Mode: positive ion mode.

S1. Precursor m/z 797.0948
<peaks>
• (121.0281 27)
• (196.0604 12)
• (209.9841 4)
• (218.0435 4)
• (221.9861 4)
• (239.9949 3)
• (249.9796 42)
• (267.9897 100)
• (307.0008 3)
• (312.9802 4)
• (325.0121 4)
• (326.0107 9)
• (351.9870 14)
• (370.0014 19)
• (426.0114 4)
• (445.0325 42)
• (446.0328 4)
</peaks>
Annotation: No annotation. RT = 0.9 min

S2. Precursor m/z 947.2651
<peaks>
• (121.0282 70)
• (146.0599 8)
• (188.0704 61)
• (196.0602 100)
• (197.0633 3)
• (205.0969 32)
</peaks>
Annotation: Unassigned. RT = 0.9 min

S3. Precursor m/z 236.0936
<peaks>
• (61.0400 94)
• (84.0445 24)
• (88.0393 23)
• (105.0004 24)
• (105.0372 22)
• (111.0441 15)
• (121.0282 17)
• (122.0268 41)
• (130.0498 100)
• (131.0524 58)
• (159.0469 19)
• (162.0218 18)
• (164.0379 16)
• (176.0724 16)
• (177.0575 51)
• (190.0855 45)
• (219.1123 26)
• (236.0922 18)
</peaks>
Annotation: C9H18NO4S+; most likely C9H17NO4S as [M+H]+. No structure assigned. RT = 0.9 min.
Peaks:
84.0445: C4H6NO+
88.0393: C3H6NO2+
105.0004: C3H5O2S+
105.0372: C4H9OS+
111.0441: C6H7O2+
121.0282: C7H5O2+
122.0268: C3H8NO2S+
130.0498: C5H8NO3+
131.0524: C6H11OS+
159.0469: C7H11O2S+ loss of C2H7NO2
162.0218: C5H8NO3S+ loss of C4H10O
164.0379: C5H10NO3S+ loss of C4H8O
177.0575: C7H13O3S+ loss of C2H5NO
236.0922: C9H18NO4S+ (precursor)

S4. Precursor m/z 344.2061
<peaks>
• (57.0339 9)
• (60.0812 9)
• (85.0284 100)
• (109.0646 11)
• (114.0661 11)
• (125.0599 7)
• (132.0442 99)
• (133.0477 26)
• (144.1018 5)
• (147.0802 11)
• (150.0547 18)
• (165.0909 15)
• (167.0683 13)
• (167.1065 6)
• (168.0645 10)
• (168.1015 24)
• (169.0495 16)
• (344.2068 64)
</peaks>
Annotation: acylcarnitine; CAR 10:2;O2; C17H29NO6; [M+H]+. RT = 0.9 min.
Peaks:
57.0339: C3H5O+
60.0812: C3H10N+
85.0284: C4H5O2+
109.0646: C7H9O+
125.0599: C7H9O2+
132.0442: C8H6NO+
144.1018: C7H14NO2+
147.0802: C10H11O+
150.0547: C8H8NO2+
165.0909: C10H13O2+
167.1065: C10H15O2+
168.0645: C8H10NO3+
168.1015: C9H14NO2+
169.0495: C8H9O4+
344.2068: C17H30NO6+ (precursor)

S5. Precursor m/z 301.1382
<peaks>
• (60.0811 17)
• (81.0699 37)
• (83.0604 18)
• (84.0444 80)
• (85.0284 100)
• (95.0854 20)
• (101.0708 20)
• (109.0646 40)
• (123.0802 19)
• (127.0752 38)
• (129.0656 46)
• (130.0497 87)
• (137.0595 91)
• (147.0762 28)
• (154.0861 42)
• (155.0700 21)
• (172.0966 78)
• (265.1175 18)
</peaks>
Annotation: C13H21N2O6+; most likely C13H20N2O6 as [M+H]+. No structure assigned. RT = 0.9 min.
Peaks:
60.0811: C3H10N+
81.0699: C6H9+
83.0604: C4H7N2+
84.0444: C4H6NO+
85.0284: C4H5O2+
95.0854: C7H11+
101.0708: C4H9N2O+
109.0646: C7H9O+
123.0802: C8H11O+
127.0752: C7H11O2+
129.0656: C5H9N2O2+
130.0497: C5H8NO3+
137.0595: C8H9O2+
147.0762: C5H11N2O3+
154.0861: C8H12NO2+
155.0700: C8H11O3+
172.0966: C8H14NO3+
265.1175: C13H17N2O4+ loss of 2 H2O

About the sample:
Organism: Homo sapiens
Instrument: Q Exactive
Material: urine
Clinical group: type 1 diabetes, overweight
Method: C18 RP-UHPLC, positive mode, Q Exactive
Project: IIN - Seed Urine Data
